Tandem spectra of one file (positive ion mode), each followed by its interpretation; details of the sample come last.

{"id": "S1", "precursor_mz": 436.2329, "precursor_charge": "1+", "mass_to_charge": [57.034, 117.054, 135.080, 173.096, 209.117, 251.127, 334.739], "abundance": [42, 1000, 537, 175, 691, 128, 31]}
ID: Likely formula C23H30O7 ([M+NH4]+, ion C23H34NO7+). Class: Benzene and substituted derivatives. Elutes at 274 s.
Chance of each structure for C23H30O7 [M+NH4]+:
  CC(=O)OCC(O)COc1ccc(C(C)(C)c2ccc(OCC(O)CO)cc2)cc1 (in silico) 0.20
  CC(=O)OC(CO)COc1ccc(C(C)(C)c2ccc(OCC(O)CO)cc2)cc1 (in silico) 0.04
  other 0.76

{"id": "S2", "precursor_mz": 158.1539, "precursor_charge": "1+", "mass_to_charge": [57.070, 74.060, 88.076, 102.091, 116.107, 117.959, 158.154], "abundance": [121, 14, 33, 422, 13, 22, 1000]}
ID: Likely formula C9H19NO ([M+H]+, ion C9H20NO+). Elutes at 275 s.

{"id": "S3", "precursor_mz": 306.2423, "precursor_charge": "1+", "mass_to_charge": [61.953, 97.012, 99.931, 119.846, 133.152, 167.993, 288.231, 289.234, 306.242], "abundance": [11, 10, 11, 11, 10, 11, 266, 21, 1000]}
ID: Ion formula C19H32NO2+; adduct and structure open. Elutes at 275 s.

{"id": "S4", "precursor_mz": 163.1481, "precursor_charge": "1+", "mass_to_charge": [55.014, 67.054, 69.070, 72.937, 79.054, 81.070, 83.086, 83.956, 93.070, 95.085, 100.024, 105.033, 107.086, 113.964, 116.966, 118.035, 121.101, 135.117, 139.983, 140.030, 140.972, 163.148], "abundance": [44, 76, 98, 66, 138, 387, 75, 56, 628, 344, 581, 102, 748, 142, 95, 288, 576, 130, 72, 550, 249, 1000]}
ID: Ion formula C12H19+; adduct and structure open. Elutes at 280 s.

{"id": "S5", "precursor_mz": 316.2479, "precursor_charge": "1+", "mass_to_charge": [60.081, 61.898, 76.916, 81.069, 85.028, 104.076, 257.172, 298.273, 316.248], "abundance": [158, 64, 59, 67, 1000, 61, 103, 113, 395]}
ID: Ion formula C17H34NO4+; adduct and structure open. Class: Fatty Acyls. Elutes at 281 s.

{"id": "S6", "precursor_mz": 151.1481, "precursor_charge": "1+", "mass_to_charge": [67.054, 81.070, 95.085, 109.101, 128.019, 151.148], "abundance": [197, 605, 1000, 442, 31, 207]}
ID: Ion formula C11H19+; adduct and structure open. Elutes at 281 s.

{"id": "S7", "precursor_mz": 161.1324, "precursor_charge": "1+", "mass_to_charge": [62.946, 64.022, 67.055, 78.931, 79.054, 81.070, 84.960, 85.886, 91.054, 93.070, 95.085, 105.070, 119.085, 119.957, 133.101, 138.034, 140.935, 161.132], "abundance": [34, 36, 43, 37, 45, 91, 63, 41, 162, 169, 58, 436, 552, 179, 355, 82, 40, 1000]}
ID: Ion formula C12H17+; adduct and structure open. Elutes at 282 s.

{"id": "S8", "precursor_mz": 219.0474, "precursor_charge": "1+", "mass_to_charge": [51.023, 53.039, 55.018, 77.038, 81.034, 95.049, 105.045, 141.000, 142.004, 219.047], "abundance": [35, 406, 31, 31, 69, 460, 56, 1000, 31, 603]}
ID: Putatively Diphenylsulfone (C12H10O2S, [M+H]+): O=S(=O)(c1ccccc1)c1ccccc1. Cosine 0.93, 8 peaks. Elutes at 285 s.

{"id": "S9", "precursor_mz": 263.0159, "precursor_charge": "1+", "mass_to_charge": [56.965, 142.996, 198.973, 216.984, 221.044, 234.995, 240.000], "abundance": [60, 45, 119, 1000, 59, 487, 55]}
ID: No annotation. Elutes at 285 s.

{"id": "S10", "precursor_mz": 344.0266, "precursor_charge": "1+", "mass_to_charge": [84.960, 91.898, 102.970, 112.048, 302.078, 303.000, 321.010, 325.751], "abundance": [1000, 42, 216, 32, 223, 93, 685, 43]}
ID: Unknown. Elutes at 286 s.

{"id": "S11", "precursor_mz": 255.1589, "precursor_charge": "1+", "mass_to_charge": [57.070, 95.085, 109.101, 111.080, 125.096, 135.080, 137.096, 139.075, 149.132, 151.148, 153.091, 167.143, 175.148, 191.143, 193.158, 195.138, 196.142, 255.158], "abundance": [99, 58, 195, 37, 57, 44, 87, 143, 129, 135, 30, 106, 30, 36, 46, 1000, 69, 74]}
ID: Ion formula C14H23O4+; adduct and structure open. Elutes at 287 s.

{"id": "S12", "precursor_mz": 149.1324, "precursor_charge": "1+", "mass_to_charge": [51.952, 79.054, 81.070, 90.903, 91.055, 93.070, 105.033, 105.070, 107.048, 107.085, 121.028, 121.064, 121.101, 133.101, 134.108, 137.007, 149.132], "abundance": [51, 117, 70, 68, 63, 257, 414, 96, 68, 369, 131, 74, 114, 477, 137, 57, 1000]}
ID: Ion formula C11H17+; adduct and structure open. Elutes at 288 s.

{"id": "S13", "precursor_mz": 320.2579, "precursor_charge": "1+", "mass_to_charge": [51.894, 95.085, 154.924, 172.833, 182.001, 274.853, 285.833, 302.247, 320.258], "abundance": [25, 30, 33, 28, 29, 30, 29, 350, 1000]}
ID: Ion formula C20H34NO2+; adduct and structure open. Elutes at 290 s.

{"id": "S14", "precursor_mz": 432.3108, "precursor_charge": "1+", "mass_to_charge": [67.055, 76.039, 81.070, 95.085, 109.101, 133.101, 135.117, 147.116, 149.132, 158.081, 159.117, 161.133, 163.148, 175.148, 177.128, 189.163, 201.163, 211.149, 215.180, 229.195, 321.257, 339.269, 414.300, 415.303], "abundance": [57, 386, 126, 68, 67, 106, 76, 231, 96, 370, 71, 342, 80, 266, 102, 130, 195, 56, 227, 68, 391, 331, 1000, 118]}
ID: Ion formula C26H42NO4+; adduct and structure open. Class: Steroids and steroid derivatives. Elutes at 302 s.

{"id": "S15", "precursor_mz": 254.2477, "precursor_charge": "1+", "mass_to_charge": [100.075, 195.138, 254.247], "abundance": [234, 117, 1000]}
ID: Ion formula C16H32NO+; adduct and structure open. Elutes at 308 s.

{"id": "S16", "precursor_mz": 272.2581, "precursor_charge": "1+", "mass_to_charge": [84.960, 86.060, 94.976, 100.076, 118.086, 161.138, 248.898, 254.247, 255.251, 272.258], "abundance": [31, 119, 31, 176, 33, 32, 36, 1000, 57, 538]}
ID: Likely formula C16H33NO2 ([M+H]+, ion C16H34NO2+). Elutes at 309 s.
Chance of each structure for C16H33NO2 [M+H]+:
  CCCCCCCCCCCCN1CCOC(O)C1 (in silico) 0.11
  other 0.89

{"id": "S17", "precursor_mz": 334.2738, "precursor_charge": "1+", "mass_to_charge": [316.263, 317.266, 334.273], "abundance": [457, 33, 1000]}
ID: Ion formula C21H36NO2+; adduct and structure open. Elutes at 309 s.

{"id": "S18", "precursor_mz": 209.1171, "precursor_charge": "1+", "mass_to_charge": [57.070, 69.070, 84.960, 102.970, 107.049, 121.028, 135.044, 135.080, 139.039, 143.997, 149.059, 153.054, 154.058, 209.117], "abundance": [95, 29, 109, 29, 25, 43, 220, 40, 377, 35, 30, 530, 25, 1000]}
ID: Ion formula C12H17O3+; adduct and structure open. Elutes at 312 s.

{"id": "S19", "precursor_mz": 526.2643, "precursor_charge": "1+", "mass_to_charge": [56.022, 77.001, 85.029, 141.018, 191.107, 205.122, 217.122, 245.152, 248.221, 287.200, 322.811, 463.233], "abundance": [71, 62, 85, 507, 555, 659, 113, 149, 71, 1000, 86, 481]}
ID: Likely formula C26H36O10 ([M+NH4]+, ion C26H40NO10+). Elutes at 312 s.

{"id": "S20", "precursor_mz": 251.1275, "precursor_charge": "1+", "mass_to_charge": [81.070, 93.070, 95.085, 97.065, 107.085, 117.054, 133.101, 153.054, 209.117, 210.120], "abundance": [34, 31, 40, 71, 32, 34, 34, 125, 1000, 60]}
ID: Ion formula C14H19O4+; adduct and structure open. Elutes at 312 s.
Chance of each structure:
  CCCCCc1oc(CCC(=O)O)c(C(=O)O)c1C as [M+H-H2O]+ 0.12
  (7-methoxy-2,2-dimethyl-3,4-dihydrochromen-6-yl) acetate, COc1cc2c(cc1OC(C)=O)CCC(C)(C)O2 as [M+H]+ 0.10
  other 0.78

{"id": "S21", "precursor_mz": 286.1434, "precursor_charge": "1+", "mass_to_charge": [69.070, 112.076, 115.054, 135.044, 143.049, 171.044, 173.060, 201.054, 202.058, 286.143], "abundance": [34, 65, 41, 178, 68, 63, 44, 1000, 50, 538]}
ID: C17H19NO3, seen as [M+H]+. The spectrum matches Piperine, O=C(C=CC=Cc1ccc2c(c1)OCO2)N1CCCCC1 (MSI level 2). Stereochemistry is not determined. Elutes at 316 s.

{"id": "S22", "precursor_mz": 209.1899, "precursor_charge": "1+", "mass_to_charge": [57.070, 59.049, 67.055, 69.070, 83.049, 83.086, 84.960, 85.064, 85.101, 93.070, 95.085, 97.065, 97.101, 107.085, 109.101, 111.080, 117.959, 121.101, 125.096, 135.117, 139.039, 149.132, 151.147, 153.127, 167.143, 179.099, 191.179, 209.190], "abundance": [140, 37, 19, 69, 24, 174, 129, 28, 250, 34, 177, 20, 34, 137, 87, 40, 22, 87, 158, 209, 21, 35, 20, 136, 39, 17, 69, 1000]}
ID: Ion formula C14H25O+; adduct and structure open. Elutes at 319 s.
Chance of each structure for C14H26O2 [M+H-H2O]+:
  2,4,7,9-Tetramethyl-5-decyne-4,7-diol, CC(C)CC(C)(O)C#CC(C)(O)CC(C)C 0.30
  other 0.70

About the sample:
Source: Homo sapiens
Acquired on: Q Exactive
Sample: sampling clock time: 5:20; clinical group: sleep deprivation; time: Visit1; method: C18 positive mode Q Exactive; extract: methanol-water (4:1); material: blood plasma
Project: ONR Primary - Human-Plasma
MassIVE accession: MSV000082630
